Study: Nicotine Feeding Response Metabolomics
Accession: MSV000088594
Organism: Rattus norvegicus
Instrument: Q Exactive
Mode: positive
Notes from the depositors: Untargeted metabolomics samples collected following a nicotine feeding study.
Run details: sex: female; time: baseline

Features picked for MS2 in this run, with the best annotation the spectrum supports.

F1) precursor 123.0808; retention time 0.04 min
55.0547 33 C4H7+ loss of C4H4O
55.9349 210
63.0593 35
67.0546 123 C5H7+ loss of C3H4O
79.0181 69 C5H3O+ loss of C3H8
79.0544 62 C6H7+ loss of C2H4O
81.0701 204 C6H9+ loss of C2H2O
88.0231 43
91.8905 52
91.9695 31
95.0492 276 C6H7O+ loss of C2H4
95.0857 107 C7H11+ loss of CO
96.0445 120
96.0808 45
97.0079 30
100.0245 91
101.0253 61
123.0806 999 C8H11O+ (precursor)
Result: C8H11O+; most likely C8H10O as [M+H]+. No structure assigned.

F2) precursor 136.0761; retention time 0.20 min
55.9350 116
67.0548 106 C5H7+ loss of C3H3NO
81.0702 78 C6H9+ loss of C2HNO
91.0543 999 C7H7+ loss of CH3NO
92.0578 60
95.0857 119
109.1016 64
120.0481 74
128.9513 171
136.0762 484 C8H10NO+ (precursor)
Result: Ion formula C8H10NO+; adduct and structure open. Likely class: Benzene and substituted derivatives.

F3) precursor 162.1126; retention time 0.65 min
60.0812 183 C3H10N+
85.0285 60 C4H5O2+ loss of C3H11NO
98.0602 7
102.0915 54 C5H12NO+ loss of C2H4O2
103.0391 229 C4H7O3+ loss of C3H9N
104.0424 11
162.1125 999 C7H16NO3+ (precursor)
Result: Ion formula C7H16NO3+; adduct and structure open.

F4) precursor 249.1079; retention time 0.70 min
70.0654 32
80.9480 125
85.0285 57 C4H5O2+
116.0708 999 C5H10NO2+
117.0741 56
118.0864 170 C5H12NO2+
132.0658 107 C5H10NO3+
134.0328 279
160.0605 164 C6H10NO4+ loss of C3H7NO2
249.1081 179 C9H17N2O6+ (precursor)
Result: C9H17N2O6+; most likely C9H16N2O6 as [M+H]+. No structure assigned. Likely class: Carboxylic acids and derivatives.
Candidates for C9H16N2O6 [M+H]+, with the chance of each: 2-[2-[bis(carboxymethyl)amino]ethyl-methylamino]acetic acid, CN(CCN(CC(=O)O)CC(=O)O)CC(=O)O, p=0.44; other, p=0.56

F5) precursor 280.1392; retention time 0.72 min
72.0811 237 C4H10N+
84.0808 78 C5H10N+
97.0285 81 C5H5O2+
102.0914 53 C5H12NO+
118.0864 267 C5H12NO2+
127.0393 87 C6H7O3+
130.0866 131 C6H12NO2+
150.0776 91
164.9302 371
196.0974 57 C10H14NO3+ loss of CH8O4
198.1129 120 C10H16NO3+ loss of CH6O4
216.1232 539 C10H18NO4+ loss of CH2O2 + H2O
217.1265 64
234.1336 109 C10H20NO5+ loss of CH2O2
244.1180 465 C11H18NO5+ loss of 2 H2O
262.1286 999 C11H20NO6+ loss of H2O
263.1321 144
280.1393 54 C11H22NO7+ (precursor)
Result: C11H22NO7+; most likely C11H21NO7 as [M+H]+. No structure assigned. Likely class: Carboxylic acids and derivatives.
Candidates for C11H21NO7 [M+H]+, with the chance of each: N-(1-deoxy-fructopyranos-1-yl)-valine betaine, CC(C)C(NCC1(O)OCC(O)C(O)C1O)C(=O)O, p=0.16; N-(1-Deoxy-1-fructosyl)valine, CC(C)C(NCC1(O)OC(CO)C(O)C1O)C(=O)O, p=0.13; CC(C)C(NCC(=O)C(O)C(O)C(O)CO)C(=O)O, p=0.11; other, p=0.60

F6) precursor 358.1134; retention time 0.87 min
57.9596 56
62.9822 84
64.9295 55
85.0285 202 C4H5O2+
118.0864 330 C5H12NO2+
119.0494 125 C8H7O+
132.0771 790
136.0760 799 C8H10NO+
141.0186 107 C6H5O4+
147.0442 211 C9H7O2+
159.0287 88 C6H7O5+
165.0548 848 C9H9O3+
182.0816 999 C9H12NO3+
183.0849 136
190.9936 151
212.9746 108
342.0230 75
Result: C15H20NO9+; most likely C15H19NO9 as [M+H]+. No structure assigned. Likely class: Carboxylic acids and derivatives.
Candidates for C15H19NO9 [M+H]+, with the chance of each: NC(Cc1ccc(OC2OC(C(=O)O)C(O)C(O)C2O)cc1)C(=O)O (in silico), p=0.07; O=C(O)C(Cc1ccc(O)cc1)NC1OC(C(=O)O)C(O)C(O)C1O (in silico), p=0.06; other, p=0.87

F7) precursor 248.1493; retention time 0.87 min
60.0812 145 C3H10N+
85.0285 999 C4H5O2+
86.0318 65
87.0442 50 C4H7O2+
103.0391 131 C4H7O3+
116.0708 86 C5H10NO2+
134.0328 396
144.1021 36
145.0498 43 C6H9O4+
189.0761 131 C8H13O5+ loss of C3H9N
248.1493 830 C11H22NO5+ (precursor)
Result: Fragments are those of a acylcarnitine. Mass fits CAR 4:0;O, C11H21NO5, as [M+H]+.

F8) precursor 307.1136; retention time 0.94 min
59.0497 42 C3H7O+
74.0603 46 C3H8NO+
76.0218 32
86.0602 152 C4H8NO+
88.0394 127 C3H6NO2+
102.0551 168 C4H8NO2+
114.0552 133 C5H8NO2+
128.0709 79 C6H10NO2+
132.0659 629 C5H10NO3+
146.0815 301 C6H12NO3+
160.0605 999 C6H10NO4+
161.0638 59
174.0764 938 C7H12NO4+
175.0796 71
179.0488 33
261.1086 35
307.1138 135 C11H19N2O8+ (precursor)
Result: C11H19N2O8+; most likely C11H18N2O8 as [M+H]+. No structure assigned. Likely class: Carboxylic acids and derivatives.
Candidates for C11H18N2O8 [M+H]+, with the chance of each: CC(C(=O)O)N(CCN(CC(=O)O)CC(=O)O)CC(=O)O, p=0.14; COC(=O)CN(CCN(CC(=O)O)CC(=O)O)CC(=O)O (in silico), p=0.04; CC(CN(CC(=O)O)CC(=O)O)N(CC(=O)O)CC(=O)O, p=0.03; other, p=0.79

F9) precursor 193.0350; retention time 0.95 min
58.0656 30
68.9974 73 C3HO2+
87.0078 30 C3H3O3+
107.9600 148
108.9611 30
109.9589 58
111.0079 110 C5H3O3+ loss of CH6O4
115.0028 33 C4H3O4+ loss of C2H6O3
129.0186 999 C5H5O4+ loss of CH2O2 + H2O
130.0219 57
135.0444 110
139.0030 447
147.0291 54 C5H7O5+ loss of CH2O2
151.9501 35
157.0133 293 C6H5O5+ loss of 2 H2O
Result: C6H8O7, seen as [M+H]+. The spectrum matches Citric acid, O=C(O)CC(O)(CC(=O)O)C(=O)O (MSI level 2). (Organic acids and derivatives > Carboxylic acids and derivatives)

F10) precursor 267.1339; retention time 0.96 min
60.0448 29 C2H6NO+
67.0546 16 C5H7+
84.0809 301 C5H10N+
85.0650 39 C5H9O+
85.0842 15
86.0965 33 C5H12N+
96.0444 114 C5H6NO+
102.0913 11
110.0967 17 C7H12N+
126.0916 100 C7H12NO+
130.0866 213 C6H12NO2+
131.0900 15
136.0622 31
154.0862 25 C8H12NO2+
172.0970 55 C8H14NO3+ loss of C5H5NO
179.1180 11
225.1237 24 C11H17N2O3+ loss of C2H2O
267.1341 999 C13H19N2O4+ (precursor)
Result: C13H19N2O4+; most likely C13H18N2O4 as [M+H]+. No structure assigned. Likely class: Carboxylic acids and derivatives.
Candidates for C13H18N2O4 [M+H]+, with the chance of each: CC(=O)NC(CCCCn1ccc(=O)cc1)C(=O)O (in silico), p=0.12; CC(=O)NC(CCCC[n+]1cccc(O)c1)C(=O)[O-] (in silico), p=0.03; other, p=0.85

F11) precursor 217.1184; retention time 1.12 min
60.0812 51 C3H10N+
70.0655 579 C4H8N+
85.0285 481 C4H5O2+
99.0441 321
112.0759 999 C6H10NO+
113.0792 65
115.0867 90 C5H11N2O+
116.0708 38 C5H10NO2+
129.1025 36 C6H13N2O+ loss of C3H4O3
157.0973 150 C7H13N2O2+ loss of C2H4O2
159.0654 102 C7H11O4+ loss of C2H6N2
172.9527 38
175.1080 158 C7H15N2O3+ loss of C2H2O
199.1086 49 C9H15N2O3+ loss of H2O
Result: Putatively 2,5-Bis(acetylamino)pentanoic acid (C9H16N2O4, [M+H]+): O=C(C)NC(CCCNC(C)=O)C(=O)O. Compound class: Carboxylic acids and derivatives.

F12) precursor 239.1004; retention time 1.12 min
58.0657 68 C3H8N+
60.0813 189 C3H10N+
84.0810 53 C5H10N+
84.9598 61
94.0712 53
109.0652 124 C7H9O+
123.0807 172 C8H11O+
132.0116 52
137.0602 82 C8H9O2+
151.0842 244 C6H12N2NaO+ loss of C3H4O3
152.0685 96 C6H11NNaO2+ loss of C3H5NO2
181.0497 243
196.0978 89
197.0904 103 C7H14N2NaO3+ loss of C2H2O
198.9354 54
216.9514 54
222.1122 103
239.1005 999 C9H16N2NaO4+ (precursor)
Result: Ion formula C9H16N2NaO4+; adduct and structure open. Likely class: Carboxylic acids and derivatives.

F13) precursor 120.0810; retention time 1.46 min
91.0543 16 C7H7+ loss of CH3N
93.0700 74 C7H9+ loss of HCN
94.0733 6
95.0492 8
103.0544 192 C8H7+ loss of NH3
104.0577 18
118.0653 6
120.0810 999 C8H10N+ (precursor)
Result: Ion formula C8H10N+; adduct and structure open.

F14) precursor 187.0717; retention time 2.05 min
56.0500 143 C3H6N+
58.0656 97 C3H8N+
70.0654 41 C4H8N+
102.0551 999 C4H8NO2+ loss of C3H3NO2
114.0552 38
130.0740 38
143.0818 79 C6H11N2O2+ loss of CO2
187.0717 972 C7H11N2O4+ (precursor)
Result: Ion formula probably C7H11N2O4+.
Candidates for C7H11N2O4 [M]+, with the chance of each: O=C(O)C[N+]1(CC(=O)O)C=NCC1, p=0.11; other, p=0.89

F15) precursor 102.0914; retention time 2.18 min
56.0500 30 C3H6N+ loss of C2H6O
56.9652 18
57.0340 25 C3H5O+ loss of C2H7N
57.0703 491 C4H9+ loss of CH3NO
58.0737 24
60.0448 18
67.0546 42 C5H7+ loss of H2O + NH3
73.0525 34
84.0809 176 C5H10N+ loss of H2O
84.9598 18
85.0649 71 C5H9O+ loss of NH3
102.0914 999 C5H12NO+ (precursor)
Result: Ion formula C5H12NO+; adduct and structure open.

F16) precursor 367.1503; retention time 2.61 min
85.0285 143 C4H5O2+
130.0655 243 C9H8N+
132.0811 129 C9H10N+
144.0811 305 C10H10N+
146.0604 341 C9H8NO+
156.0810 293 C11H10N+
168.0810 132 C12H10N+
183.0922 105 C12H11N2+
188.0711 800 C11H10NO2+
202.0867 153 C12H12NO2+
229.0974 999 C13H13N2O2+
230.1006 162
258.1126 195 C15H16NO3+
276.1232 235 C15H18NO4+ loss of C2H5NO3
331.1290 168
332.1132 419 C17H18NO6+ loss of H2O + NH3
349.1396 460
350.1430 113
Result: Formula C17H22N2O7, ion [M+H]+. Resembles 1-beta-D-Glucopyranosyl-L-tryptophan (NC(Cc1cn(C2OC(CO)C(O)C(O)C2O)c2ccccc12)C(=O)O) but not peak for peak; possibly an isomer. Compound class: Nucleosides, nucleotides, and analogues > Nucleoside and nucleotide analogues.

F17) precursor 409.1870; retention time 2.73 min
146.0603 171 C9H8NO+
188.0710 999 C11H10NO2+
189.0743 122
205.0975 332 C11H13N2O2+
206.1009 40
Result: Ion formula C22H25N4O4+; adduct and structure open. Likely class: Indoles and derivatives.
Candidates for C11H12N2O2 [2M+H]+, with the chance of each: Tryptophan, NC(Cc1c[nH]c2ccccc12)C(=O)O, p=0.30; other, p=0.70

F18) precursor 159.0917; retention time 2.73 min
72.0811 59
74.0603 47
86.0601 102
88.0394 63
102.0550 142
113.9639 105
114.0551 65
118.0653 222 C8H8N+ loss of C2H3N
129.0661 410
130.0502 73
130.0655 138 C9H8N+ loss of CH3N
131.9746 40
132.0658 249
132.0811 721 C9H10N+ loss of HCN
133.0844 68
140.1073 77
142.0655 85 C10H8N+ loss of NH3
159.0918 999 C10H11N2+ (precursor)
Result: Ion formula C10H11N2+; adduct and structure open.

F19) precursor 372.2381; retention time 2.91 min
60.0812 123 C3H10N+
85.0285 474 C4H5O2+
91.0543 68 C7H7+
105.0700 82 C8H9+
131.0860 121 C10H11+
133.1015 999 C10H13+
134.1047 85
147.1169 88 C11H15+
151.1119 39
157.1016 47 C12H13+
175.1119 91 C12H15O+
193.1228 55 C12H17O2+
225.0550 37
243.0647 38
269.0447 45
287.0557 114
331.0453 175
372.2382 960 C19H34NO6+ (precursor)
Result: Lipid: CAR 12:2;O2 (C19H33NO6, [M+H]+).

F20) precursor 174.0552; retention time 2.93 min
58.0656 117
72.0446 61
97.0650 87
100.1121 53
102.0550 68
125.0026 46
127.0502 38
130.0502 54
146.0603 999 C9H8NO+ loss of CO
147.0635 103
158.0029 32
174.0552 650 C10H8NO2+ (precursor)
Result: C10H8NO2+; most likely C10H7NO2 as [M+H]+. No structure assigned.
Candidates for C10H7NO2 [M+H]+, with the chance of each: 2-quinolinecarboxylic acid, O=C(O)c1ccc2ccccc2n1, p=0.42; other, p=0.58

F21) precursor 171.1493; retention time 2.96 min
56.0500 148 C3H6N+
69.0702 101 C5H9+
72.0446 134 C3H6NO+ loss of C6H13N
83.0857 121 C6H11+ loss of C3H8N2O
84.9599 82
88.9527 298
89.0710 215 C3H9N2O+ loss of C6H10
93.0699 133 C7H9+ loss of C2H10N2O
100.1122 121 C6H14N+ loss of C3H5NO
109.1014 237 C8H13+ loss of CH6N2O
111.0806 136 C7H11O+ loss of C2H8N2
125.0964 99 C8H13O+ loss of CH6N2
130.9669 115
148.9771 114
154.0867 92
154.1228 999 C9H16NO+ loss of NH3
155.1261 126
171.1494 390 C9H19N2O+ (precursor)
Result: Ion formula probably C9H19N2O+.

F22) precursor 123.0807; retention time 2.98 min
56.9653 69
67.0547 69 C5H7+ loss of C3H4O
70.0129 63
79.0181 253 C5H3O+ loss of C3H8
79.0543 28 C6H7+ loss of C2H4O
81.0702 49 C6H9+ loss of C2H2O
82.0140 28
83.0606 24
88.0232 130
91.8908 26
95.0492 74 C6H7O+ loss of C2H4
95.0857 98 C7H11+ loss of CO
96.0445 74
100.0246 79
101.0852 23
117.9226 22
118.0353 25
123.0807 999 C8H11O+ (precursor)
Result: C8H11O+; most likely C8H10O as [M+H]+. No structure assigned.

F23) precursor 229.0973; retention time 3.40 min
93.0699 52 C7H9+
97.0649 43 C6H9O+
101.0600 25
107.0856 61
109.0649 59 C7H9O+
111.0806 74
119.0859 25
123.0807 86
135.0810 25
135.1171 26
146.0602 26
153.0911 63
159.0921 25
165.0909 30
183.0921 718 C12H11N2+ loss of CH2O2
184.0955 102
188.0712 24
229.0973 999 C13H13N2O2+ (precursor)
Result: C13H13N2O2+; most likely C13H12N2O2 as [M+H]+. No structure assigned.
Candidates for C13H12N2O2 [M+H]+, with the chance of each: CC1=NC(C(=O)O)Cc2c1[nH]c1ccccc21, p=0.34; 1,4,5,10-tetrahydrophenazine-1-carboxylic acid, O=C(O)C1C=CCC2=C1Nc1ccccc1N2, p=0.17; CC1=NCC(C(=O)O)c2c1[nH]c1ccccc21, p=0.06; other, p=0.43

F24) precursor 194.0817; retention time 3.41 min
58.0656 61 C3H8N+
76.0396 823 C2H6NO2+
89.0597 42 C4H9O2+
91.0543 999 C7H7+ benzyl/tropylium
92.0576 65
135.0443 265 C8H7O2+ loss of C2H5NO
Result: C10H11NO3, seen as [M+H]+; assigned to Phenylacetylglycine, O=C(O)CNC(=O)Cc1ccccc1. Likely class: Carboxylic acids and derivatives.
Candidates for C10H11NO3 [M+H]+, with the chance of each: Phenylacetylglycine, O=C(O)CNC(=O)Cc1ccccc1, p=0.92; other, p=0.08

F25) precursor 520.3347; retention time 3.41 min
84.0809 66
86.0965 61
87.0442 113 C4H7O2+
89.0598 999 C4H9O2+
90.0631 48
110.0715 66
131.0706 37
133.0862 610 C6H13O3+
134.0894 36
177.1125 140 C8H17O4+
Result: Ion formula C22H50NO12+; adduct and structure open. Likely class: Organooxygen compounds.

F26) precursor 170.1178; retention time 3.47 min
55.0547 230 C4H7+
71.0495 301 C4H7O+ loss of C5H9NO
79.0544 217 C6H7+ loss of C3H9NO2
81.0701 319 C6H9+ loss of C3H7NO2
83.0857 589 C6H11+ loss of C3H5NO2
88.9526 400
89.0710 249
93.0699 432 C7H9+ loss of C2H7NO2
97.1012 477 C7H13+ loss of C2H3NO2
100.1122 270 C6H14N+ loss of C3H2O2
107.0856 762 C8H11+ loss of CH5NO2
109.0650 491 C7H9O+ loss of C2H7NO
111.0442 290 C6H7O2+ loss of C3H9N
111.0806 978 C7H11O+ loss of C2H5NO
125.0964 999 C8H13O+ loss of CH3NO
135.0806 250 C9H11O+ loss of H2O + NH3
153.0912 328 C9H13O2+ loss of NH3
170.1177 389 C9H16NO2+ (precursor)
Result: Ion formula C9H16NO2+; adduct and structure open.

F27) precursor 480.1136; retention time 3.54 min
85.0285 100 C4H5O2+
113.0234 79 C5H5O3+
136.8738 52
168.9675 48
182.8085 44
184.8966 47
215.0702 126 C13H11O3+
227.0224 45
243.0652 163 C14H11O4+
245.3064 43
264.1209 46
269.0444 999 C15H9O5+
270.0477 207
287.0549 521 C15H11O6+
288.0579 55
311.0549 46 C17H11O6+
409.9851 52
448.1298 49
Result: C21H22NO12+; most likely C21H18O12 as [M+NH4]+. No structure assigned.

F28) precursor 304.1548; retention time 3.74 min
82.0654 105 C5H8N+
105.0337 66 C7H5O+ benzoyl
108.0808 31 C7H10N+
150.0917 69 C9H12NO+
182.1181 999 C10H16NO2+ from *C1CC2CCC(C1C(=O)OC)N2C
183.1213 92
304.1546 618 C17H22NO4+ (precursor)
Result: Level 2: Cocaine | C17H21NO4 | [M+H]+ | COC(=O)C1C(OC(=O)c2ccccc2)CC2CCC1N2C. Class: Benzenoids > Benzene and substituted derivatives.

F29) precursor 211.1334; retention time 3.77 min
69.0702 125 C5H9+
93.0700 137 C7H9+
97.0649 127 C6H9O+
107.0856 174 C8H11+
109.0651 166 C7H9O+
111.0807 157 C7H11O+
113.0599 129 C6H9O2+ loss of C6H10O
119.0858 249 C9H11+ loss of C3H8O3
121.1015 145 C9H13+ loss of C3H6O3
123.0807 146 C8H11O+ loss of C4H8O2
123.1170 180 C9H15+ loss of C3H4O3
147.1172 382 C11H15+ loss of CH2O2 + H2O
151.1120 999 C10H15O+ loss of C2H4O2
152.1153 112
153.0908 106 C9H13O2+ loss of C3H6O
165.1277 107 C11H17O+ loss of CH2O2
193.1228 139 C12H17O2+ loss of H2O
211.1318 101 C12H19O3+ (precursor)
Result: Ion formula C12H19O3+; adduct and structure open.
